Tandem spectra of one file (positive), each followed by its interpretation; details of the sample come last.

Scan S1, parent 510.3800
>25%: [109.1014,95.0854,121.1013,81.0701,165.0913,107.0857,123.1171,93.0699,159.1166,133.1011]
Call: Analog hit: a known compound | CCC1C(O)C2C(CC(O)C3(C)C(C(C)CC(C)C(=O)O)CCC23)C2(C)CCC(O)CC12 | [M+NH4]+ | delta +42.0106 | +C2H2O. (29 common, 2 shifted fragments) So [M+NH4]+ of C29H48O6. Treat the relationship as a lead only. RT = 4.2 min.
Fragment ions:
  81.0701 = C6H9+
  93.0699 = C7H9+
  95.0854 = C7H11+
  107.0857 = C8H11+
  109.1014 = C8H13+
  123.1171 = C9H15+
  133.1011 = C10H13+
  159.1166 = C12H15+

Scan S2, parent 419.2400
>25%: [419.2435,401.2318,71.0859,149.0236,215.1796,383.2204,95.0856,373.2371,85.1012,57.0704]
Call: Composition C24H35O6+; not identified further. RT = 3.1 min.
Fragment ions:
  57.0704 = C4H9+
  71.0859 = C5H11+
  85.1012 = C6H13+
  95.0856 = C7H11+
  149.0236 = C8H5O3+
  215.1796 = C16H23+
  373.2371 = C23H33O4+ (CH2O2 lost)
  383.2204 = C24H31O4+ (2 H2O lost)
  401.2318 = C24H33O5+ (H2O lost)
  419.2435 = C24H35O6+ precursor

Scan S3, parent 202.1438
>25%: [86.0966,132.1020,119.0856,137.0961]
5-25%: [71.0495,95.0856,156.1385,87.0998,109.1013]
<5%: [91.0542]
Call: Likely formula C10H19NO3 ([M+H]+, ion C10H20NO3+). Likely class: Carboxylic acids and derivatives. RT = 2.9 min.
Fragment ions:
  71.0495 = C4H7O+
  86.0966 = C5H12N+
  91.0542 = C7H7+
  95.0856 = C7H11+
  109.1013 = C8H13+ (C2H7NO3 lost)
  119.0856 = C9H11+ (CH9NO3 lost)
  132.1020 = C6H14NO2+ (C4H6O lost)
  137.0961 = C9H13O+ (CH7NO2 lost)
  156.1385 = C9H18NO+ (CH2O2 lost)

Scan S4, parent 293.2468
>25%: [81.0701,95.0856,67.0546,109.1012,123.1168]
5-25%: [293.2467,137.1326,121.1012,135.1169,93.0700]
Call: Composition C19H33O2+; not identified further. Likely class: Fatty Acyls. RT = 4.8 min.
Fragment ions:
  67.0546 = C5H7+
  81.0701 = C6H9+
  93.0700 = C7H9+
  95.0856 = C7H11+
  109.1012 = C8H13+
  123.1168 = C9H15+
  135.1169 = C10H15+
  137.1326 = C10H17+
  293.2467 = C19H33O2+ precursor

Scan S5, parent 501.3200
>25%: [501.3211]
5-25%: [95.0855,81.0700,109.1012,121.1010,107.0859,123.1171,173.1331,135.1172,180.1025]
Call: Composition C30H45O6+; not identified further. RT = 4.1 min.
Fragment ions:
  81.0700 = C6H9+
  95.0855 = C7H11+
  107.0859 = C8H11+
  109.1012 = C8H13+
  123.1171 = C9H15+
  135.1172 = C10H15+
  173.1331 = C13H17+
  501.3211 = C30H45O6+ precursor

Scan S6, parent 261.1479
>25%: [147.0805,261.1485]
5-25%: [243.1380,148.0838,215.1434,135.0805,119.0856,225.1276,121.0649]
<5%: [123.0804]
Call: Level 3: related to the [M+H]+ ion of 5-Methylmellein, Cc1ccc(O)c2c1CC(C)OC2=O, with +C5H8 (+68.0626 Da). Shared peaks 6, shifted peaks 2. That gives C16H20O3 ([M+H]+). The scaffold is a hypothesis. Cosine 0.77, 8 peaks. RT = 3.9 min.
Fragment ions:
  119.0856 = C9H11+
  123.0804 = C8H11O+
  147.0805 = C10H11O+
  215.1434 = C15H19O+ (CH2O2 lost)
  243.1380 = C16H19O2+ (H2O lost)
  261.1485 = C16H21O3+ precursor

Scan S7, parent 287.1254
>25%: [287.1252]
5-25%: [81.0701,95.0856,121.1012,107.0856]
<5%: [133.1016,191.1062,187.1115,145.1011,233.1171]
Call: Likely formula C15H20O4 ([M+Na]+, ion C15H20NaO4+). RT = 3.4 min.
Fragment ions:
  81.0701 = C6H9+
  95.0856 = C7H11+
  107.0856 = C8H11+
  133.1016 = C10H13+
  145.1011 = C11H13+
  187.1115 = C13H15O+
  191.1062 = C12H15O2+ (C3H5NaO2 lost)
  233.1171 = C14H17O3+ (CH3NaO lost)
  287.1252 = C15H20NaO4+ precursor

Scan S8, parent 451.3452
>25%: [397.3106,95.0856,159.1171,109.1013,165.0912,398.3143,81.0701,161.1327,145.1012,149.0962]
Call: Composition C27H47O5+; not identified further. Likely class: Steroids and steroid derivatives. RT = 4.9 min.
Fragment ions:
  81.0701 = C6H9+
  95.0856 = C7H11+
  109.1013 = C8H13+
  145.1012 = C11H13+
  149.0962 = C10H13O+
  159.1171 = C12H15+
  161.1327 = C12H17+
  165.0912 = C10H13O2+
  397.3106 = C27H41O2+ (3 H2O lost)

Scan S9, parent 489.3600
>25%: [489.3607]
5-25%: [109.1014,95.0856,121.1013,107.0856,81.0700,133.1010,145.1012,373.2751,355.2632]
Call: Composition C30H49O5+; not identified further. RT = 4.7 min.
Fragment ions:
  81.0700 = C6H9+
  95.0856 = C7H11+
  107.0856 = C8H11+
  109.1014 = C8H13+
  133.1010 = C10H13+
  145.1012 = C11H13+
  355.2632 = C24H35O2+
  373.2751 = C24H37O3+
  489.3607 = C30H49O5+ precursor

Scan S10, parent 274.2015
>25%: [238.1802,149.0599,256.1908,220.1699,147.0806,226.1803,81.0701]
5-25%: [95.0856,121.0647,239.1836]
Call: Likely formula C14H27NO4 ([M+H]+, ion C14H28NO4+). RT = 2.6 min.
Fragment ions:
  81.0701 = C6H9+
  95.0856 = C7H11+
  121.0647 = C8H9O+
  147.0806 = C10H11O+
  149.0599 = C9H9O2+
  220.1699 = C14H22NO+ (3 H2O lost)
  226.1803 = C13H24NO2+ (CH4O2 lost)
  238.1802 = C14H24NO2+ (2 H2O lost)
  256.1908 = C14H26NO3+ (H2O lost)

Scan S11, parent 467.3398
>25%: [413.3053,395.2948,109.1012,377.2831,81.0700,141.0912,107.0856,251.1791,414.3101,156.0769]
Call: Likely formula C27H46O6 ([M+H]+, ion C27H47O6+). RT = 2.8 min.
Fragment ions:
  81.0700 = C6H9+
  107.0856 = C8H11+
  109.1012 = C8H13+
  141.0912 = C8H13O2+
  251.1791 = C19H23+
  377.2831 = C27H37O+ (H10O5 lost)
  395.2948 = C27H39O2+ (H8O4 lost)
  413.3053 = C27H41O3+ (3 H2O lost)

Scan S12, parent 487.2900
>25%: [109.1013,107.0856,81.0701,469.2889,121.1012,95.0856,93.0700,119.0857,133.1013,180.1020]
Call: Formula C25H42O9 ([M+H]+), rings plus double bonds: 5. No structure assigned. RT = 4.0 min.
Fragment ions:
  81.0701 = C6H9+
  93.0700 = C7H9+
  95.0856 = C7H11+
  107.0856 = C8H11+
  109.1013 = C8H13+
  119.0857 = C9H11+
  133.1013 = C10H13+

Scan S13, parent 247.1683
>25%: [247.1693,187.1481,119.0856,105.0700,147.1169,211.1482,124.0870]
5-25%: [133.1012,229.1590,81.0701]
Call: Composition C16H23O2+; not identified further. RT = 4.5 min.
Fragment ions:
  81.0701 = C6H9+
  105.0700 = C8H9+
  119.0856 = C9H11+
  133.1012 = C10H13+
  147.1169 = C11H15+
  187.1481 = C14H19+ (C2H4O2 lost)
  211.1482 = C16H19+ (2 H2O lost)
  229.1590 = C16H21O+ (H2O lost)
  247.1693 = C16H23O2+ precursor

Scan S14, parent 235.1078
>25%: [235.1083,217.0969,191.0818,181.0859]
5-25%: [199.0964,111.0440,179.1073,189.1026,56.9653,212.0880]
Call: Composition C12H15N2O3+; not identified further. RT = 2.4 min.
Fragment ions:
  111.0440 = C6H7O2+
  179.1073 = C11H15O2+ (CN2O lost)
  181.0859 = C10H13O3+ (C2H2N2 lost)
  189.1026 = C11H13N2O+ (CH2O2 lost)
  191.0818 = C10H11N2O2+ (C2H4O lost)
  217.0969 = C12H13N2O2+ (H2O lost)
  235.1083 = C12H15N2O3+ precursor

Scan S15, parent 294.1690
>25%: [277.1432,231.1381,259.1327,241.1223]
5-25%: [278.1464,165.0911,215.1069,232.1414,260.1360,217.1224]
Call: Likely formula C16H20O4 ([M+NH4]+, ion C16H24NO4+). RT = 4.4 min.
Structure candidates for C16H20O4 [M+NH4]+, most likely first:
  CC1=C(C)C(=O)C(CCC2(C)CCC(=O)O2)=C(C)C1=O (24%)
  CC(=CCC1=C(C)C(=O)C(C)=C(C)C1=O)CCC(=O)O (16%)
  something else (60%)
Fragment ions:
  165.0911 = C10H13O2+
  215.1069 = C14H15O2+ (C2H9NO2 lost)
  217.1224 = C14H17O2+ (C2H7NO2 lost)
  231.1381 = C15H19O2+ (CH5NO2 lost)
  241.1223 = C16H17O2+ (2 H2O + NH3 lost)
  259.1327 = C16H19O3+ (H2O + NH3 lost)
  277.1432 = C16H21O4+ (NH3 lost)

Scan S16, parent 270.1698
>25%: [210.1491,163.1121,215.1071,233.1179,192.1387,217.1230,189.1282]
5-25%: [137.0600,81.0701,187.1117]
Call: Composition C14H24NO4+; not identified further. RT = 2.4 min.
Structure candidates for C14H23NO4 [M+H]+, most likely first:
  Tetranor-5-NO2-CLA, CCCCCCC=CC=C(CCCC(=O)O)[N+](=O)[O-] (6%)
  Tetranor-8-NO2-CLA, CCCCCCC(=CC=CCCCC(=O)O)[N+](=O)[O-] (5%)
  something else (89%)
Fragment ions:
  81.0701 = C6H9+
  137.0600 = C8H9O2+
  163.1121 = C11H15O+
  187.1117 = C13H15O+ (CH9NO3 lost)
  189.1282 = C13H17O+ (CH7NO3 lost)
  192.1387 = C12H18NO+ (C2H6O3 lost)
  210.1491 = C12H20NO2+ (C2H4O2 lost)
  217.1230 = C14H17O2+ (2 H2O + NH3 lost)

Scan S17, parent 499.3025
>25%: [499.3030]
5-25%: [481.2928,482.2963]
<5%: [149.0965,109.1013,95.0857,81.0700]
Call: Likely formula C28H44O6 ([M+Na]+, ion C28H44NaO6+). RT = 4.4 min.
Fragment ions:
  109.1013 = C8H13+
  149.0965 = C10H13O+
  481.2928 = C28H42NaO5+ (H2O lost)
  499.3030 = C28H44NaO6+ precursor

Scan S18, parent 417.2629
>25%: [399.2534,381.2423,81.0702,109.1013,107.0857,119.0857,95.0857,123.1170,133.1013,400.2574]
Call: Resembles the [M+H-H2O]+ spectrum of Gitoxigenin (CC12CCC(O)CC1CCC1C2CCC2(C)C(C3=CC(=O)OC3)C(O)CC12O, m/z 373.2373); the precursor differs by +C2H4O. (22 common, 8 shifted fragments) That gives C25H37O5+. The scaffold is a hypothesis. RT = 3.4 min.
Fragment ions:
  81.0702 = C6H9+
  95.0857 = C7H11+
  107.0857 = C8H11+
  109.1013 = C8H13+
  119.0857 = C9H11+
  133.1013 = C10H13+
  381.2423 = C25H33O3+ (2 H2O lost)
  399.2534 = C25H35O4+ (H2O lost)

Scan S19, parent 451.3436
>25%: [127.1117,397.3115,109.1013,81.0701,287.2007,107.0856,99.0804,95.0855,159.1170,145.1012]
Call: Composition C27H47O5+; not identified further. Likely class: Steroids and steroid derivatives. RT = 3.4 min.
Fragment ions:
  81.0701 = C6H9+
  95.0855 = C7H11+
  99.0804 = C6H11O+
  107.0856 = C8H11+
  109.1013 = C8H13+
  127.1117 = C8H15O+
  145.1012 = C11H13+
  159.1170 = C12H15+
  397.3115 = C27H41O2+ (3 H2O lost)

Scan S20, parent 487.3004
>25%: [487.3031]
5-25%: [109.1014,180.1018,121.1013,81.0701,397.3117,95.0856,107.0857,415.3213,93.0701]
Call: Likely formula C27H44O6 ([M+Na]+, ion C27H44NaO6+). Likely class: Steroids and steroid derivatives. RT = 3.5 min.
Structure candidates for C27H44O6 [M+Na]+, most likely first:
  CC(C)(O)CCC(O)C(C)(O)C1CCC2C3=CC(=O)C4CC(O)C(O)CC4(C)C3CCC21C (5%)
  Ecdysone, CC(C(O)CCC(C)(C)O)C1CCC2(O)C3=CC(=O)C4CC(O)C(O)CC4(C)C3CCC12C (4%)
  Ponasterone A, CC(C)CCC(O)C(C)(O)C1CCC2(O)C3=CC(=O)C4CC(O)C(O)CC4(C)C3CCC12C (3%)
  2-Deoxy-20-hydroxyecdysone, CC(C)(O)CCC(O)C(C)(O)C1CCC2(O)C3=CC(=O)C4CC(O)CCC4(C)C3CCC12C (3%)
  something else (85%)
Fragment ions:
  81.0701 = C6H9+
  93.0701 = C7H9+
  95.0856 = C7H11+
  107.0857 = C8H11+
  109.1014 = C8H13+
  487.3031 = C27H44NaO6+ precursor

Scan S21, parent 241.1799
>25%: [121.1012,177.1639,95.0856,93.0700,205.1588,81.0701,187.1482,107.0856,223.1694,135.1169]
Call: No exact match. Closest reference: 2-(7-hydroxy-6-methyloctyl)-2H-furan-5-one, CC(O)C(C)CCCCCC1C=CC(=O)O1 ([M+H]+ 227.1642), shifted by +14.0157 (+CH2). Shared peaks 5, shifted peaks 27. So [M+H]+ of C14H24O3. Likely change: one more CH2 (methylated form or homolog). The scaffold is a hypothesis. RT = 3.0 min.
Fragment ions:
  81.0701 = C6H9+
  93.0700 = C7H9+
  95.0856 = C7H11+
  107.0856 = C8H11+
  135.1169 = C10H15+
  177.1639 = C13H21+ (CH2O2 + H2O lost)
  187.1482 = C14H19+ (3 H2O lost)
  205.1588 = C14H21O+ (2 H2O lost)
  223.1694 = C14H23O2+ (H2O lost)

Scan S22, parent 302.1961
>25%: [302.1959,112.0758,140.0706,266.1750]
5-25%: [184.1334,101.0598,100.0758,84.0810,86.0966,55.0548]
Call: Likely formula C15H27NO5 ([M+H]+, ion C15H28NO5+). RT = 2.2 min.
Fragment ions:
  55.0548 = C4H7+
  84.0810 = C5H10N+
  86.0966 = C5H12N+
  100.0758 = C5H10NO+
  101.0598 = C5H9O2+
  112.0758 = C6H10NO+
  140.0706 = C7H10NO2+
  184.1334 = C10H18NO2+
  266.1750 = C15H24NO3+ (2 H2O lost)
  302.1959 = C15H28NO5+ precursor

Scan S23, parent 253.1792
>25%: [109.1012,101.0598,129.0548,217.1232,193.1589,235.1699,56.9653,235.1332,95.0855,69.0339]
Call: Composition C15H25O3+; not identified further. RT = 2.9 min.
Fragment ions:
  69.0339 = C4H5O+
  95.0855 = C7H11+
  101.0598 = C5H9O2+
  109.1012 = C8H13+
  129.0548 = C6H9O3+
  193.1589 = C13H21O+ (C2H4O2 lost)
  235.1699 = C15H23O2+ (H2O lost)

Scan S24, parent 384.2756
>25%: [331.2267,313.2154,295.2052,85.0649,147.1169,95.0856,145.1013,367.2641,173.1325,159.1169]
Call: Likely formula C21H34O5 ([M+NH4]+, ion C21H38NO5+). RT = 3.7 min.
Fragment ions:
  85.0649 = C5H9O+
  95.0856 = C7H11+
  145.1013 = C11H13+
  147.1169 = C11H15+
  159.1169 = C12H15+
  173.1325 = C13H17+
  295.2052 = C21H27O+ (H11NO4 lost)
  313.2154 = C21H29O2+ (H9NO3 lost)
  331.2267 = C21H31O3+ (2 H2O + NH3 lost)

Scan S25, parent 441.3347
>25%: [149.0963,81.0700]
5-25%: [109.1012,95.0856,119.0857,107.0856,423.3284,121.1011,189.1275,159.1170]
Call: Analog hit: Trametenolic acid | CC(C)=CCCC(C(=O)O)C1CCC2(C)C3=C(CCC12C)C1(C)CCC(O)C(C)(C)C1CC3 | [M+H-H2O]+ | delta +1.9793 | +O -CH2. 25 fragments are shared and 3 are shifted. Ion formula C29H45O3+. Treat the relationship as a lead only. RT = 4.8 min.
Fragment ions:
  81.0700 = C6H9+
  95.0856 = C7H11+
  107.0856 = C8H11+
  109.1012 = C8H13+
  119.0857 = C9H11+
  149.0963 = C10H13O+
  159.1170 = C12H15+
  189.1275 = C13H17O+

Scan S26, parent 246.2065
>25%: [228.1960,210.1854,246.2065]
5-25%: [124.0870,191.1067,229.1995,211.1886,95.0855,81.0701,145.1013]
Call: Likely formula C13H27NO3 ([M+H]+, ion C13H28NO3+). RT = 2.7 min.
Fragment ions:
  81.0701 = C6H9+
  95.0855 = C7H11+
  210.1854 = C13H24NO+ (2 H2O lost)
  228.1960 = C13H26NO2+ (H2O lost)
  246.2065 = C13H28NO3+ precursor

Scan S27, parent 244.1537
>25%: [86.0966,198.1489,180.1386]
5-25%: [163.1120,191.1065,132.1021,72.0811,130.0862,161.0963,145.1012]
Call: Level 4: C12H22NO4+. RT = 2.2 min.
Fragment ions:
  72.0811 = C4H10N+
  86.0966 = C5H12N+
  130.0862 = C6H12NO2+
  132.1021 = C6H14NO2+
  145.1012 = C11H13+ (CH9NO4 lost)
  161.0963 = C11H13O+ (CH9NO3 lost)
  163.1120 = C11H15O+ (CH7NO3 lost)
  180.1386 = C11H18NO+ (CH2O2 + H2O lost)
  191.1065 = C12H15O2+ (2 H2O + NH3 lost)
  198.1489 = C11H20NO2+ (CH2O2 lost)

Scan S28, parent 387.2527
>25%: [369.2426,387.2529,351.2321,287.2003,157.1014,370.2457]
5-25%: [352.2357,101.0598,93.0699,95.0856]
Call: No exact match. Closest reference: a known compound, CC(CCC(=O)O)C1CCC2C3C(=O)CC4CC(=O)CCC4(C)C3CCC12C ([M+H-H2O]+ 371.2581), shifted by +15.9949 (+O). 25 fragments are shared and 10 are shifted. Ion formula C24H35O4+. The scaffold is a hypothesis. RT = 3.8 min.
Fragment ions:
  157.1014 = C12H13+
  351.2321 = C24H31O2+ (2 H2O lost)
  369.2426 = C24H33O3+ (H2O lost)
  387.2529 = C24H35O4+ precursor

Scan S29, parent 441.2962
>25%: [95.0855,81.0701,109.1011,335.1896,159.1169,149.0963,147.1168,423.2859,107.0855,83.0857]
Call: Composition C28H41O4+; not identified further. RT = 4.2 min.
Fragment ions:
  81.0701 = C6H9+
  83.0857 = C6H11+
  95.0855 = C7H11+
  107.0855 = C8H11+
  109.1011 = C8H13+
  147.1168 = C11H15+
  149.0963 = C10H13O+
  159.1169 = C12H15+

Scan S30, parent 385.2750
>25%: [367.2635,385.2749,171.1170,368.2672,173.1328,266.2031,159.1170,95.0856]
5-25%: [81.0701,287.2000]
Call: Composition C25H37O3+; not identified further. RT = 4.4 min.
Fragment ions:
  81.0701 = C6H9+
  95.0856 = C7H11+
  159.1170 = C12H15+
  171.1170 = C13H15+
  173.1328 = C13H17+
  266.2031 = C20H26+•
  287.2000 = C19H27O2+ (C6H10O lost)
  367.2635 = C25H35O2+ (H2O lost)
  385.2749 = C25H37O3+ precursor

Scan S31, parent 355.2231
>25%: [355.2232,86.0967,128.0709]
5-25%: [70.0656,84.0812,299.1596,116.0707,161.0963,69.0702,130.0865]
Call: Best ion formula, uncertain: C18H31N2O5+. RT = 2.2 min.
Fragment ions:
  69.0702 = C5H9+
  70.0656 = C4H8N+
  84.0812 = C5H10N+
  86.0967 = C5H12N+
  116.0707 = C5H10NO2+
  128.0709 = C6H10NO2+
  130.0865 = C6H12NO2+
  161.0963 = C11H13O+
  299.1596 = C14H23N2O5+ (C4H8 lost)
  355.2232 = C18H31N2O5+ precursor

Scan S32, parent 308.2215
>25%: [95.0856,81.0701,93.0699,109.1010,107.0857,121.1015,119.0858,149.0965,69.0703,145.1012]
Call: Best ion formula, uncertain: C18H30NO3+. RT = 4.3 min.
Fragment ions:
  69.0703 = C5H9+
  81.0701 = C6H9+
  93.0699 = C7H9+
  95.0856 = C7H11+
  107.0857 = C8H11+
  109.1010 = C8H13+
  119.0858 = C9H11+
  145.1012 = C11H13+
  149.0965 = C10H13O+

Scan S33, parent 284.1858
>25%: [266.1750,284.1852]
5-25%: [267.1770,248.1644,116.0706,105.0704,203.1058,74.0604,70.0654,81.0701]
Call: Composition C15H26NO4+; not identified further. RT = 2.3 min.
Fragment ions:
  70.0654 = C4H8N+
  74.0604 = C3H8NO+
  81.0701 = C6H9+
  105.0704 = C8H9+
  116.0706 = C5H10NO2+
  203.1058 = C13H15O2+ (C2H11NO2 lost)
  248.1644 = C15H22NO2+ (2 H2O lost)
  266.1750 = C15H24NO3+ (H2O lost)
  284.1852 = C15H26NO4+ precursor

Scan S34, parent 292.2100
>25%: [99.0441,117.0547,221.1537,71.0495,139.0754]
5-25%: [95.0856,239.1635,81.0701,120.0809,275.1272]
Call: Composition C14H30NO5+; not identified further. RT = 2.9 min.
Fragment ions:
  71.0495 = C4H7O+
  81.0701 = C6H9+
  95.0856 = C7H11+
  99.0441 = C5H7O2+
  117.0547 = C5H9O3+
  139.0754 = C8H11O2+
  221.1537 = C14H21O2+ (H9NO3 lost)
  239.1635 = C14H23O3+ (2 H2O + NH3 lost)

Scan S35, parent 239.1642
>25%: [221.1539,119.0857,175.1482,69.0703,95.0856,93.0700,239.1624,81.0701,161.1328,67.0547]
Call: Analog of 1-methyl-4-(6-methylhept-5-en-2-yl)-2,3-dioxabicyclo[2.2.2]oct-5-ene (CC(C)=CCCC(C)C12C=CC(C)(CC1)OO2); mass difference +1.9793, +O -CH2. 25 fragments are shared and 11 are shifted. So [M+H]+ of C14H22O3. The scaffold is a hypothesis. RT = 3.1 min.
Fragment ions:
  67.0547 = C5H7+
  69.0703 = C5H9+
  81.0701 = C6H9+
  93.0700 = C7H9+
  95.0856 = C7H11+
  119.0857 = C9H11+
  161.1328 = C12H17+ (C2H6O3 lost)
  175.1482 = C13H19+ (CH2O2 + H2O lost)
  221.1539 = C14H21O2+ (H2O lost)
  239.1624 = C14H23O3+ precursor

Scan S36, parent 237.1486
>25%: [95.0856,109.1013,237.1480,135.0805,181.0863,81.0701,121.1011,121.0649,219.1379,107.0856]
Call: Composition C14H21O3+; not identified further. RT = 4.1 min.
Fragment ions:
  81.0701 = C6H9+
  95.0856 = C7H11+
  107.0856 = C8H11+
  109.1013 = C8H13+
  121.0649 = C8H9O+
  135.0805 = C9H11O+
  181.0863 = C10H13O3+ (C4H8 lost)
  219.1379 = C14H19O2+ (H2O lost)
  237.1480 = C14H21O3+ precursor

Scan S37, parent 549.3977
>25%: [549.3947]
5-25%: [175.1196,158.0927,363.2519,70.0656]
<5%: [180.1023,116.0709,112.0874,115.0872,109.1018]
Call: Tentative: Arg-DCA (C30H52N4O5, [M+H]+), CC(CCC(=O)NC(CCCN=C(N)N)C(=O)O)C1CCC2C3CCC4CC(O)CCC4(C)C3CC(O)C12C, or a close isomer. The isomer Arg-UDCA (CC(CCC(=O)NC(CCCN=C(N)N)C(=O)O)C1CCC2C3C(O)CC4CC(O)CCC4(C)C3CCC12C) fits about as well. RT = 3.5 min.
Fragment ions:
  70.0656 = C4H8N+
  109.1018 = C8H13+
  112.0874 = C5H10N3+
  115.0872 = C5H11N2O+
  116.0709 = C5H10NO2+
  158.0927 = C6H12N3O2+
  175.1196 = C6H15N4O2+

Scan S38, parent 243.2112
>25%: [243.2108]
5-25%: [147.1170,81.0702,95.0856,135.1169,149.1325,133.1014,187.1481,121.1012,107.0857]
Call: Composition C18H27+; not identified further. RT = 4.5 min.
Fragment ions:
  81.0702 = C6H9+
  95.0856 = C7H11+
  107.0857 = C8H11+
  133.1014 = C10H13+
  135.1169 = C10H15+
  147.1170 = C11H15+ (C7H12 lost)
  149.1325 = C11H17+ (C7H10 lost)
  187.1481 = C14H19+ (C4H8 lost)
  243.2108 = C18H27+ precursor

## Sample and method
Organism or sample type: Rattus norvegicus
Mass spectrometer: Q Exactive
Preparation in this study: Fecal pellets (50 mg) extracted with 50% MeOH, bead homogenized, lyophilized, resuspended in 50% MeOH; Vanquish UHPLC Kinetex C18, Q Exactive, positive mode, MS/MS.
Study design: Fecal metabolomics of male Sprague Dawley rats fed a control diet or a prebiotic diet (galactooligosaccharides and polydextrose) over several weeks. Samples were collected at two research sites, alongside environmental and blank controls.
Material: feces
Dataset: ONR RatStudy
